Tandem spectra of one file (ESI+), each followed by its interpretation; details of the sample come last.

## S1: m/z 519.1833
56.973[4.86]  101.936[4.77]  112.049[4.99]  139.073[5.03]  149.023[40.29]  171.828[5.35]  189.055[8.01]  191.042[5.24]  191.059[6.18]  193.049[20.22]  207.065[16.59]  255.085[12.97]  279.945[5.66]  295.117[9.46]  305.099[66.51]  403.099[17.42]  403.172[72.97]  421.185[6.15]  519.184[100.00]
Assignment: Ion C24H32NaO11+, likely [M+Na]+ of C24H32O11; structure open. Elutes at 859 s.

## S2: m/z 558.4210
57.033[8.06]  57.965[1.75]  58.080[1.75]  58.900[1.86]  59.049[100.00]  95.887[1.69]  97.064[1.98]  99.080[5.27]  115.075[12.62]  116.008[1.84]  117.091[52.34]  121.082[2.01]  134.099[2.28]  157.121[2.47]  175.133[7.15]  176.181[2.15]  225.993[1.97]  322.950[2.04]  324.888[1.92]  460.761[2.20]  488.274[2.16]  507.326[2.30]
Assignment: C27H56O10, seen as [M+NH4]+; assigned to PPG (9), CC(O)COC(C)COC(C)COC(C)COC(C)COC(C)COC(C)COC(C)COC(C)CO. Class: Organooxygen compounds. Elutes at 863 s.
Possible structures for C27H56O10 [M+NH4]+ (probability): PPG (9), CC(O)COC(C)COC(C)COC(C)COC(C)COC(C)COC(C)COC(C)COC(C)CO, p=96%; not listed, p=4%

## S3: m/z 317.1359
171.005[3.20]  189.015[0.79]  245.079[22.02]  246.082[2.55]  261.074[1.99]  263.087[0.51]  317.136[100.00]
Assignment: Ion C16H22NaO5+, likely [M+Na]+ of C16H22O5; structure open. Class: Benzene and substituted derivatives. Elutes at 866 s.

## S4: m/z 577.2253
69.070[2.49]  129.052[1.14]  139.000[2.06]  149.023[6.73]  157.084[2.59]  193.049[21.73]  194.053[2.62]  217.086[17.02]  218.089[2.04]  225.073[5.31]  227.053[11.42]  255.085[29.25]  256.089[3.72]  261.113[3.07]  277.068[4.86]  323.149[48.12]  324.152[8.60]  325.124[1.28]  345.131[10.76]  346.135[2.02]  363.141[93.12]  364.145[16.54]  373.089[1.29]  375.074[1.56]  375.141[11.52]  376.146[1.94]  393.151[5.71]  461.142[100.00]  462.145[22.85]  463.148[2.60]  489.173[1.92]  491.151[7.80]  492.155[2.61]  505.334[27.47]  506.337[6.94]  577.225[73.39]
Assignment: Fragments: 461.142 C21H26NaO10+, 363.141 C17H24NaO7+. Ion C27H38NaO12+, likely [M+Na]+ of C27H38O12; structure open. Elutes at 863 s.

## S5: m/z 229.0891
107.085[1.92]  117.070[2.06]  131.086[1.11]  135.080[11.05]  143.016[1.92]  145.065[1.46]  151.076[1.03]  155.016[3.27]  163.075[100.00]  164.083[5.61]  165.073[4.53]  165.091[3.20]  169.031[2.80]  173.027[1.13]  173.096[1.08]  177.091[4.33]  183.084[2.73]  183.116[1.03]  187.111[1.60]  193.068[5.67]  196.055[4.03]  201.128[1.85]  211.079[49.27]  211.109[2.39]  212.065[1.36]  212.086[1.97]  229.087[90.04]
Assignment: No annotation. Elutes at 857 s.

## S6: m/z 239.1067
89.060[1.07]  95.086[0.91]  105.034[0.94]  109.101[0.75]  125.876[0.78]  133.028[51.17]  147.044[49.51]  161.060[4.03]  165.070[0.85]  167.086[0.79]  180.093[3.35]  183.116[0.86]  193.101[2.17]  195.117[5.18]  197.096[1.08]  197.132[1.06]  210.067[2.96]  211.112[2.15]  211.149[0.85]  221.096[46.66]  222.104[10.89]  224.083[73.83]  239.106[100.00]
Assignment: The ion is C16H15O2+. Class: Benzofurans. Elutes at 859 s.

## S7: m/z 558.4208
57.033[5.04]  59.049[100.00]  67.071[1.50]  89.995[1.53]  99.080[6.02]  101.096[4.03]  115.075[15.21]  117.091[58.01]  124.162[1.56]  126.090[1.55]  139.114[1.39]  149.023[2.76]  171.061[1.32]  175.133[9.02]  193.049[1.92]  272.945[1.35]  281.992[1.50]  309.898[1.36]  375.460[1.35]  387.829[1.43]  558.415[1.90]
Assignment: C27H56O10, seen as [M+NH4]+; assigned to PPG (9), CC(O)COC(C)COC(C)COC(C)COC(C)COC(C)COC(C)COC(C)COC(C)CO. Class: Organooxygen compounds. Elutes at 862 s.
Possible structures for C27H56O10 [M+NH4]+ (probability): PPG (9), CC(O)COC(C)COC(C)COC(C)COC(C)COC(C)COC(C)COC(C)COC(C)CO, p=96%; not listed, p=4%

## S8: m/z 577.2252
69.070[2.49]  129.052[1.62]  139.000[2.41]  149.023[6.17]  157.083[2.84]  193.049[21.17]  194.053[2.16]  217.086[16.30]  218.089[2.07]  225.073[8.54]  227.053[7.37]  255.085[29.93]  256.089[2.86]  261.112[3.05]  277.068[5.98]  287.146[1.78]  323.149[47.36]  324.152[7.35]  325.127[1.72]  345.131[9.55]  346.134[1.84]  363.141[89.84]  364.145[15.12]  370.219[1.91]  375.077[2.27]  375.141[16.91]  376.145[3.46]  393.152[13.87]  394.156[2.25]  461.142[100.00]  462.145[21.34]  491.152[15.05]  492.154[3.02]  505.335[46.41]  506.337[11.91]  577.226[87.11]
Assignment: Ion C27H38NaO12+, likely [M+Na]+ of C27H38O12; structure open. Elutes at 861 s.

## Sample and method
Source given for the study: environmental samples
Acquired on: Q Exactive
Preparation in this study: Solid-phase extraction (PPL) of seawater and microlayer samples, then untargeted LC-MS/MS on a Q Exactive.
Sample metadata: extract: solid-phase extraction (PPL); setting: seaspray mesocosm; material: filter
Study: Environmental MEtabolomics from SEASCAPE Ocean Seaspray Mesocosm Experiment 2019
